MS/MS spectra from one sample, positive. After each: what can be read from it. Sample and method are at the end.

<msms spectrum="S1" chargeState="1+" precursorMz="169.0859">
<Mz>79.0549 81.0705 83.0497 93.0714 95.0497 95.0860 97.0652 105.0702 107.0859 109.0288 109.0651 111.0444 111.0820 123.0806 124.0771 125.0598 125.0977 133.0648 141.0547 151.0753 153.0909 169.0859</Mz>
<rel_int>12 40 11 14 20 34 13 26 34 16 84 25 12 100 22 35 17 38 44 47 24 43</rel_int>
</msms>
The ion is C9H13O3+. (p = 1.00). RT 1.2 min.
Assigned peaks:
  79.0549: C6H7+
  81.0705: C6H9+
  83.0497: C5H7O+
  95.0497: C6H7O+
  95.0860: C7H11+
  97.0652: C6H9O+
  105.0702: C8H9+
  107.0859: C8H11+
  109.0288: C6H5O2+
  109.0651: C7H9O+
  111.0444: C6H7O2+
  123.0806: C8H11O+
  125.0598: C7H9O2+
  133.0648: C9H9O+
  141.0547: C7H9O3+
  151.0753: C9H11O2+
  169.0859: precursor

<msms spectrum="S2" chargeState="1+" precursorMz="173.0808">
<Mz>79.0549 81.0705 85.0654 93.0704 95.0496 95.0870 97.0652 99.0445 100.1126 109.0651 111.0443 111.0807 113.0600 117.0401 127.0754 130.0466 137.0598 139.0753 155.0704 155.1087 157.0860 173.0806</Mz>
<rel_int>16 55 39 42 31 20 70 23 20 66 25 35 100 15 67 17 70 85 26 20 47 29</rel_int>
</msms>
The ion is C8H13O4+. (p = 1.00). RT 1.2 min.
Assigned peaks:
  79.0549: C6H7+
  81.0705: C6H9+
  85.0654: C5H9O+
  93.0704: C7H9+
  95.0496: C6H7O+
  97.0652: C6H9O+
  99.0445: C5H7O2+
  109.0651: C7H9O+
  111.0443: C6H7O2+
  111.0807: C7H11O+
  113.0600: C6H9O2+
  127.0754: C7H11O2+
  137.0598: C8H9O2+
  155.0704: C8H11O3+
  173.0806: precursor

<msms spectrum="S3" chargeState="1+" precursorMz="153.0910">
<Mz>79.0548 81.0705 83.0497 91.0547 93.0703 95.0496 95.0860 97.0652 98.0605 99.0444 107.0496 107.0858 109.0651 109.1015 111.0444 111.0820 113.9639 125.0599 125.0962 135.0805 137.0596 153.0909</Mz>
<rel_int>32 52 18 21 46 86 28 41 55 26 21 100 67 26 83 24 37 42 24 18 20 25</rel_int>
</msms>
The ion is C9H13O2+. (p = 1.00) Possibly an in-source product of S1. RT 1.2 min.
Assigned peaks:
  79.0548: C6H7+
  81.0705: C6H9+
  83.0497: C5H7O+
  91.0547: C7H7+
  93.0703: C7H9+
  95.0496: C6H7O+
  95.0860: C7H11+
  97.0652: C6H9O+
  99.0444: C5H7O2+
  107.0496: C7H7O+
  107.0858: C8H11+
  109.0651: C7H9O+
  109.1015: C8H13+
  111.0444: C6H7O2+
  125.0599: C7H9O2+
  125.0962: C8H13O+
  135.0805: C9H11O+
  137.0596: C8H9O2+
  153.0909: precursor

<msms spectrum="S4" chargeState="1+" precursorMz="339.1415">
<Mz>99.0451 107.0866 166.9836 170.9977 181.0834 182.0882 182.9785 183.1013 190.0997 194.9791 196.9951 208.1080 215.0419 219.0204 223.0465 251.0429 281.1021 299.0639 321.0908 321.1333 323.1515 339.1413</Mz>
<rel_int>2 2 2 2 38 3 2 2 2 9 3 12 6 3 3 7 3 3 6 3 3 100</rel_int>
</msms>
No annotation. RT 1.2 min.

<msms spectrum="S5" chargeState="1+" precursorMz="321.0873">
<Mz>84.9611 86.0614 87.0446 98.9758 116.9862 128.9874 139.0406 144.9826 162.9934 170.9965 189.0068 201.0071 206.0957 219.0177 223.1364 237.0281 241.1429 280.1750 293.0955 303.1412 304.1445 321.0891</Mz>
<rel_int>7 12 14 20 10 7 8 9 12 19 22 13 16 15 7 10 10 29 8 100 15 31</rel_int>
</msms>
No confident match or formula. RT 1.2 min.

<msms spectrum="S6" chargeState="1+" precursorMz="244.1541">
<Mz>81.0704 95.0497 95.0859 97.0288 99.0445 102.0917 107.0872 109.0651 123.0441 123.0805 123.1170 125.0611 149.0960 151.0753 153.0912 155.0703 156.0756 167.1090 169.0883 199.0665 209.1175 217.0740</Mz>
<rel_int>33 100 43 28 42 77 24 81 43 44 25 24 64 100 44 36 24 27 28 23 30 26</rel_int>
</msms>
The ion is C12H22NO4+. (p = 0.97). RT 1.4 min.
Assigned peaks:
  81.0704: C6H9+
  95.0497: C6H7O+
  95.0859: C7H11+
  97.0288: C5H5O2+
  99.0445: C5H7O2+
  109.0651: C7H9O+
  123.0441: C7H7O2+
  123.0805: C8H11O+
  123.1170: C9H15+
  149.0960: C10H13O+
  151.0753: C9H11O2+
  153.0912: C9H13O2+
  155.0703: C8H11O3+
  209.1175: C12H17O3+

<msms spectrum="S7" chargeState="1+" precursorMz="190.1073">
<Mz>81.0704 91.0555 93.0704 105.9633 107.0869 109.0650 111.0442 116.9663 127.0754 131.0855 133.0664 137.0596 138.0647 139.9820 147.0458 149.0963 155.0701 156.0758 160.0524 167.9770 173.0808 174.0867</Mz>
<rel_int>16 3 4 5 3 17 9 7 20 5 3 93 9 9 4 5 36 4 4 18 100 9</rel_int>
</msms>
Likely formula C8H12O4 ([M+NH4]+, ion C8H16NO4+). (p = 0.95). RT 1.4 min.
Assigned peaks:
  81.0704: C6H9+
  109.0650: C7H9O+
  111.0442: C6H7O2+
  127.0754: C7H11O2+
  137.0596: C8H9O2+
  155.0701: C8H11O3+
  173.0808: C8H13O4+

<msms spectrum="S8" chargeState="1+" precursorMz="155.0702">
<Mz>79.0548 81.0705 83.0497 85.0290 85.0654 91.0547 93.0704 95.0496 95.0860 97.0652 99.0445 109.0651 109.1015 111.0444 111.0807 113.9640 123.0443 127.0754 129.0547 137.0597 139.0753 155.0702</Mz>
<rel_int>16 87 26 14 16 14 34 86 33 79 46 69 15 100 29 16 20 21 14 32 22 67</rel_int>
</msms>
The ion is C8H11O3+. (p = 1.00). RT 1.4 min.
Assigned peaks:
  79.0548: C6H7+
  81.0705: C6H9+
  83.0497: C5H7O+
  85.0290: C4H5O2+
  85.0654: C5H9O+
  91.0547: C7H7+
  93.0704: C7H9+
  95.0496: C6H7O+
  97.0652: C6H9O+
  99.0445: C5H7O2+
  109.0651: C7H9O+
  111.0444: C6H7O2+
  111.0807: C7H11O+
  123.0443: C7H7O2+
  127.0754: C7H11O2+
  129.0547: C6H9O3+
  137.0597: C8H9O2+
  155.0702: precursor

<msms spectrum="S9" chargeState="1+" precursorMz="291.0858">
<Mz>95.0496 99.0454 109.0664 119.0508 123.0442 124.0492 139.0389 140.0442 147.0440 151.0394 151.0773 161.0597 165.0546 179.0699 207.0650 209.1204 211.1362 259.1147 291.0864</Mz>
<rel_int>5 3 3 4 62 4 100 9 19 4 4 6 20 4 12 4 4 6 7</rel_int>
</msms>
C15H14O6, seen as [M+H]+. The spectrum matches epicatechin, Oc1cc(O)c2c(c1)OC(c1ccc(O)c(O)c1)C(O)C2 (MSI level 2). The isomer 3`,4,4`,5,7-Pentahydroxyflavan (Oc1cc(O)c2c(c1)OC(c1ccc(O)c(O)c1)CC2O) fits about as well. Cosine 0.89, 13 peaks. RT 1.4 min.
Assigned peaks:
  95.0496: C6H7O+
  123.0442: C7H7O2+
  139.0389: C7H7O3+
  147.0440: C9H7O2+
  151.0394: C8H7O3+
  161.0597: C10H9O2+
  165.0546: C9H9O3+
  179.0699: C10H11O3+
  207.0650: C11H11O4+
  291.0864: precursor

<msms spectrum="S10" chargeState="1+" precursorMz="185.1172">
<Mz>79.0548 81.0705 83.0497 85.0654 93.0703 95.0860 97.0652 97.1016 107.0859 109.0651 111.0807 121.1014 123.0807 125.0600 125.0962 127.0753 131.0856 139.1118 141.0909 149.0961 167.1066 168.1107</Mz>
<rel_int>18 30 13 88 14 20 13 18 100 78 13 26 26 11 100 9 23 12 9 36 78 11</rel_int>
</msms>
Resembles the [M+H]+ spectrum of 6-[(2Z)-pent-2-en-1-yl]oxan-2-one (CCC=CCC1CCCC(=O)O1, m/z 169.1223); the precursor differs by +O. That gives C10H16O3 ([M+H]+). Treat the relationship as a lead only. RT 1.4 min.
Assigned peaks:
  79.0548: C6H7+
  81.0705: C6H9+
  83.0497: C5H7O+
  85.0654: C5H9O+
  93.0703: C7H9+
  95.0860: C7H11+
  97.0652: C6H9O+
  97.1016: C7H13+
  107.0859: C8H11+
  109.0651: C7H9O+
  111.0807: C7H11O+
  123.0807: C8H11O+
  125.0600: C7H9O2+
  125.0962: C8H13O+
  127.0753: C7H11O2+
  139.1118: C9H15O+
  141.0909: C8H13O2+
  149.0961: C10H13O+
  167.1066: C10H15O2+

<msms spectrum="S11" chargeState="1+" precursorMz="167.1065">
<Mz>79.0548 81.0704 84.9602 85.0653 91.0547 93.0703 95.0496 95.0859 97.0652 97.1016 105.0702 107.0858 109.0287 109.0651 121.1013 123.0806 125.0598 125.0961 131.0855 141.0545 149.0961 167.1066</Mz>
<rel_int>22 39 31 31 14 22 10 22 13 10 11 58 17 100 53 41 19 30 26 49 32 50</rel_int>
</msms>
The ion is C10H15O2+. (p = 1.00). RT 1.5 min.
Assigned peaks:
  79.0548: C6H7+
  81.0704: C6H9+
  85.0653: C5H9O+
  91.0547: C7H7+
  93.0703: C7H9+
  95.0496: C6H7O+
  95.0859: C7H11+
  97.0652: C6H9O+
  97.1016: C7H13+
  105.0702: C8H9+
  107.0858: C8H11+
  109.0287: C6H5O2+
  109.0651: C7H9O+
  121.1013: C9H13+
  123.0806: C8H11O+
  125.0598: C7H9O2+
  125.0961: C8H13O+
  131.0855: C10H11+
  149.0961: C10H13O+
  167.1066: precursor

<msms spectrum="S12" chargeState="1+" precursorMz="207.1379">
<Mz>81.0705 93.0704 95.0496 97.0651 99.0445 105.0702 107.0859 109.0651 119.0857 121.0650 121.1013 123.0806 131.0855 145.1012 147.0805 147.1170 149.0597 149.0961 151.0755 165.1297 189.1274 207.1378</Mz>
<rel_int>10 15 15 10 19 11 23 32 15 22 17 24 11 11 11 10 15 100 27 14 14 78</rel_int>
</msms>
The ion is C13H19O2+. (p = 1.00). RT 1.5 min.
Assigned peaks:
  81.0705: C6H9+
  93.0704: C7H9+
  95.0496: C6H7O+
  97.0651: C6H9O+
  99.0445: C5H7O2+
  105.0702: C8H9+
  107.0859: C8H11+
  109.0651: C7H9O+
  119.0857: C9H11+
  121.0650: C8H9O+
  121.1013: C9H13+
  123.0806: C8H11O+
  131.0855: C10H11+
  145.1012: C11H13+
  147.0805: C10H11O+
  147.1170: C11H15+
  149.0597: C9H9O2+
  149.0961: C10H13O+
  151.0755: C9H11O2+
  189.1274: C13H17O+
  207.1378: precursor

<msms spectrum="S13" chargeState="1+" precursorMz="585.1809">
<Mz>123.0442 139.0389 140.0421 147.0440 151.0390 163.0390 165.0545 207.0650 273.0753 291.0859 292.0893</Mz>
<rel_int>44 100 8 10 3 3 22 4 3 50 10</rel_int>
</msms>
The ion is C26H33O15+. Likely class: Flavonoids. (p = 1.00). RT 1.5 min.
Assigned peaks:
  123.0442: C7H7O2+
  139.0389: C7H7O3+
  147.0440: C9H7O2+
  165.0545: C9H9O3+
  207.0650: C11H11O4+
  291.0859: C15H15O6+

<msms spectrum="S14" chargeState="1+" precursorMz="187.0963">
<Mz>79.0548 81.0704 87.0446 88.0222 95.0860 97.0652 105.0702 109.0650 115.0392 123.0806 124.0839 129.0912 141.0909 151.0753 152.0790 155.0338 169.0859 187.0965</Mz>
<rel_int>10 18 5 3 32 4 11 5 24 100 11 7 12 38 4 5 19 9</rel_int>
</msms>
The ion is C9H15O4+. (p = 1.00). RT 1.6 min.
Assigned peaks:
  79.0548: C6H7+
  81.0704: C6H9+
  87.0446: C4H7O2+
  95.0860: C7H11+
  97.0652: C6H9O+
  105.0702: C8H9+
  109.0650: C7H9O+
  115.0392: C5H7O3+
  123.0806: C8H11O+
  129.0912: C7H13O2+
  141.0909: C8H13O2+
  151.0753: C9H11O2+
  169.0859: C9H13O3+
  187.0965: precursor

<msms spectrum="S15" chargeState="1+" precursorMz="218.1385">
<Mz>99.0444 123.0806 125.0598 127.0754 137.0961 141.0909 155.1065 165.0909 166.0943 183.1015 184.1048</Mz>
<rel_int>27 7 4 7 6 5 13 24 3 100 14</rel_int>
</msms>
Likely formula C10H16O4 ([M+NH4]+, ion C10H20NO4+). (p = 0.99). RT 1.6 min.
Assigned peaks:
  99.0444: C5H7O2+
  123.0806: C8H11O+
  127.0754: C7H11O2+
  137.0961: C9H13O+
  141.0909: C8H13O2+
  155.1065: C9H15O2+
  165.0909: C10H13O2+
  183.1015: C10H15O3+
Possible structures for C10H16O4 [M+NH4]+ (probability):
  6,9-dioxo-decanoic acid, CC(=O)CCC(=O)CCCCC(=O)O, p=0.18
  not listed, p=0.82

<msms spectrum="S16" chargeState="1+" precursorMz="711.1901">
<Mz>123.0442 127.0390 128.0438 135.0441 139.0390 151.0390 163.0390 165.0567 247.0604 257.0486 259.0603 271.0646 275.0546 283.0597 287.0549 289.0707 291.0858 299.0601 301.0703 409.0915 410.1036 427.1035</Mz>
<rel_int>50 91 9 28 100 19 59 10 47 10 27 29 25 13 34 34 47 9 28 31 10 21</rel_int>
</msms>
Likely formula C35H34O16 ([M+H]+, ion C35H35O16+). Likely class: Flavonoids. (p = 0.98). RT 1.6 min.
Assigned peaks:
  123.0442: C7H7O2+
  127.0390: C6H7O3+
  135.0441: C8H7O2+
  139.0390: C7H7O3+
  151.0390: C8H7O3+
  163.0390: C9H7O3+
  247.0604: C13H11O5+
  259.0603: C14H11O5+
  275.0546: C14H11O6+
  283.0597: C16H11O5+
  287.0549: C15H11O6+
  289.0707: C15H13O6+
  291.0858: C15H15O6+
  299.0601: C9H15O11+
  301.0703: C16H13O6+
  409.0915: C22H17O8+
  427.1035: C22H19O9+
Possible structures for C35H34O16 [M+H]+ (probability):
  Oc1cc(O)c2c(c1)OC(c1ccc(O)c(O)c1)C(OC1OCC(O)C(O)C1O)C2c1c(O)cc(O)c2c1OC(c1ccc(O)c(O)c1)C(O)C2 (in silico), p=0.16
  Oc1cc(O)c2c(c1)OC(c1ccc(O)c(O)c1)C(O)C2c1c(OC2OCC(O)C(O)C2O)cc(O)c2c1OC(c1ccc(O)c(O)c1)C(O)C2, p=0.06
  not listed, p=0.78

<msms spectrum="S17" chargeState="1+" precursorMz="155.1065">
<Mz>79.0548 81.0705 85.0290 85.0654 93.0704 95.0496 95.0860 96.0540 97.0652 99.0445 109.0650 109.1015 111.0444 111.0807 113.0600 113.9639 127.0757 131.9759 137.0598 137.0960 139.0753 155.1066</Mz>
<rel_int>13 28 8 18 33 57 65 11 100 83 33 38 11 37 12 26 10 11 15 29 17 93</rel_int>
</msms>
The ion is C9H15O2+. (p = 1.00). RT 1.6 min.
Assigned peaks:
  79.0548: C6H7+
  81.0705: C6H9+
  85.0290: C4H5O2+
  85.0654: C5H9O+
  93.0704: C7H9+
  95.0496: C6H7O+
  95.0860: C7H11+
  97.0652: C6H9O+
  99.0445: C5H7O2+
  109.0650: C7H9O+
  109.1015: C8H13+
  111.0444: C6H7O2+
  111.0807: C7H11O+
  113.0600: C6H9O2+
  127.0757: C7H11O2+
  137.0960: C9H13O+
  139.0753: C8H11O2+
  155.1066: precursor

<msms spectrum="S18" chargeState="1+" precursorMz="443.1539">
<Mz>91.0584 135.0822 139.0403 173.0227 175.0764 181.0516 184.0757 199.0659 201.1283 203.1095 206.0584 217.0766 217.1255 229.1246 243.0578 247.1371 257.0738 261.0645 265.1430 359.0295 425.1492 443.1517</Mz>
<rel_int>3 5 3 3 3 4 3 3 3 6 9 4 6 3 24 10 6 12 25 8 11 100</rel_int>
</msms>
No annotation. RT 1.6 min.

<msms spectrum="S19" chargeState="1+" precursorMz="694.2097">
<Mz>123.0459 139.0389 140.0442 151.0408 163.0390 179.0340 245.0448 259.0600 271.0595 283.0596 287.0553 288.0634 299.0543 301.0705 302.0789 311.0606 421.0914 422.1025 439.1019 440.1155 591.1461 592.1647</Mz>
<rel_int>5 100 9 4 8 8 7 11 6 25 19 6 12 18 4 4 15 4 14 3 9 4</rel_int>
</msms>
Unassigned. RT 1.6 min.

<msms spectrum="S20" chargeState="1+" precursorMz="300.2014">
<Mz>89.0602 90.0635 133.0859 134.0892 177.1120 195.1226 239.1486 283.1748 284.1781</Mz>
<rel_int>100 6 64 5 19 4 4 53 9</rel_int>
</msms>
Best structure, with high confidence: Hexaethylene glycol, OCCOCCOCCOCCOCCOCCO (C12H26O7, [M+NH4]+). Likely class: Organooxygen compounds. (p = 0.94). RT 1.6 min.
Assigned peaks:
  89.0602: C4H9O2+ from *CCOCCO
  133.0859: C6H13O3+ from *CCOCCOCCO
  283.1748: C12H27O7+
Possible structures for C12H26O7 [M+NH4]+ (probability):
  Hexaethylene glycol, OCCOCCOCCOCCOCCOCCO, p=0.94
  not listed, p=0.06

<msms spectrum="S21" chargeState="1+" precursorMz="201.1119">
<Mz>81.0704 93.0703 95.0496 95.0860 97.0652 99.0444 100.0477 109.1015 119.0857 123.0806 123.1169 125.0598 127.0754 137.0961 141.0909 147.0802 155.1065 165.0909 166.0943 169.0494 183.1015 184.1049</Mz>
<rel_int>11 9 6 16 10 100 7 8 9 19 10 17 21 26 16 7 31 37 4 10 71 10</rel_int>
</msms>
The ion is C10H17O4+. (p = 1.00). RT 1.6 min.
Assigned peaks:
  81.0704: C6H9+
  93.0703: C7H9+
  95.0496: C6H7O+
  95.0860: C7H11+
  97.0652: C6H9O+
  99.0444: C5H7O2+
  109.1015: C8H13+
  119.0857: C9H11+
  123.0806: C8H11O+
  123.1169: C9H15+
  125.0598: C7H9O2+
  127.0754: C7H11O2+
  137.0961: C9H13O+
  141.0909: C8H13O2+
  147.0802: C10H11O+
  155.1065: C9H15O2+
  165.0909: C10H13O2+
  183.1015: C10H15O3+

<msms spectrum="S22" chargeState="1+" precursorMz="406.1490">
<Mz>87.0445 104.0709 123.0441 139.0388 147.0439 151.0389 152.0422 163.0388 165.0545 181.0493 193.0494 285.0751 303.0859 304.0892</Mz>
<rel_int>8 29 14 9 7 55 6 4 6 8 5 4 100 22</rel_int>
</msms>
Likely formula C20H23NO8 ([M+H]+, ion C20H24NO8+). Likely class: Flavonoids. (p = 0.95). RT 1.6 min.
Assigned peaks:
  87.0445: C4H7O2+
  104.0709: C4H10NO2+
  123.0441: C7H7O2+
  139.0388: C7H7O3+
  147.0439: C9H7O2+
  151.0389: C8H7O3+
  163.0388: C9H7O3+
  165.0545: C9H9O3+
  181.0493: C9H9O4+
  193.0494: C10H9O4+
  285.0751: C16H13O5+
  303.0859: C16H15O6+
Possible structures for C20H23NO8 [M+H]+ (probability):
  O=C(O)CCCNCc1c(O)cc(O)c2c1OC(c1ccc(O)c(O)c1)C(O)C2 (in silico), p=0.20
  not listed, p=0.80

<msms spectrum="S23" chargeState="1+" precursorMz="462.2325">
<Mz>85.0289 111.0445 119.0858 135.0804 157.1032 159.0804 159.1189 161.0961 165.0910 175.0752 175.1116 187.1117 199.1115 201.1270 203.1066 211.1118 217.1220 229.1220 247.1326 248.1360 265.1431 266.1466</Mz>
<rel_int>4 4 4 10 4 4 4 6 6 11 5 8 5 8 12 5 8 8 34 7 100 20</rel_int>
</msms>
Likely formula C21H32O10 ([M+NH4]+, ion C21H36NO10+). Likely class: Prenol lipids. (p = 0.99). RT 1.6 min.
Assigned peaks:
  119.0858: C9H11+
  135.0804: C9H11O+
  159.0804: C11H11O+
  161.0961: C11H13O+
  165.0910: C10H13O2+
  175.0752: C11H11O2+
  175.1116: C12H15O+
  187.1117: C13H15O+
  199.1115: C14H15O+
  201.1270: C14H17O+
  203.1066: C13H15O2+
  211.1118: C15H15O+
  217.1220: C14H17O2+
  229.1220: C15H17O2+
  247.1326: C15H19O3+
  265.1431: C15H21O4+
Possible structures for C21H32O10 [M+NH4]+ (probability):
  dihydrophaseic acid 4-O-glucoside, CC(C=CC1(O)C2(C)COC1(C)CC(OC1OC(CO)C(O)C(O)C1O)C2)=CC(=O)O, p=0.28
  CC1C2(OC3OC(CO)C(O)C(O)C3O)CC34CC(=O)OC3(CC(O)C4C)C1(C)CO2, p=0.05
  not listed, p=0.67

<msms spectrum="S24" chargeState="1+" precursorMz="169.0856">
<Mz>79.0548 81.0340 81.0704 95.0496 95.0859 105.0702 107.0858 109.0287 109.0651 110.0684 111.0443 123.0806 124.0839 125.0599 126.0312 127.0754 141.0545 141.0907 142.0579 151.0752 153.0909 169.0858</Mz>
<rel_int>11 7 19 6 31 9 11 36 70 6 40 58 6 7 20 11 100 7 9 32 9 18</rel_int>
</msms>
The ion is C9H13O3+. (p = 1.00). RT 1.6 min.
Assigned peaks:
  79.0548: C6H7+
  81.0340: C5H5O+
  81.0704: C6H9+
  95.0496: C6H7O+
  95.0859: C7H11+
  105.0702: C8H9+
  107.0858: C8H11+
  109.0287: C6H5O2+
  109.0651: C7H9O+
  111.0443: C6H7O2+
  123.0806: C8H11O+
  125.0599: C7H9O2+
  126.0312: C6H6O3+•
  127.0754: C7H11O2+
  141.0545: C7H9O3+
  141.0907: C8H13O2+
  151.0752: C9H11O2+
  169.0858: precursor

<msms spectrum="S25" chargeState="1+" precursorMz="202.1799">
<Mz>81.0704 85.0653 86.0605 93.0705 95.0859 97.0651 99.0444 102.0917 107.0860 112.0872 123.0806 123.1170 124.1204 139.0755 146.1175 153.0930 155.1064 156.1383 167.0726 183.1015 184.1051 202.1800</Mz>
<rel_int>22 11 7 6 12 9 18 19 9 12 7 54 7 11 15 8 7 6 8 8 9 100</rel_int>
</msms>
The ion is C11H24NO2+. (p = 1.00). RT 1.7 min.
Assigned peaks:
  81.0704: C6H9+
  85.0653: C5H9O+
  93.0705: C7H9+
  95.0859: C7H11+
  97.0651: C6H9O+
  99.0444: C5H7O2+
  107.0860: C8H11+
  123.1170: C9H15+
  156.1383: C9H18NO+
  202.1800: precursor

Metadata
Listed for the study as a whole: Homo sapiens, environmental samples
Mass spectrometer: Orbitrap (Q-Exactive)
Study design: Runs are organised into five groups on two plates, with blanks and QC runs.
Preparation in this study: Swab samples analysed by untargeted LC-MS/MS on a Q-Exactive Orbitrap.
Sample metadata: material: swab
Repository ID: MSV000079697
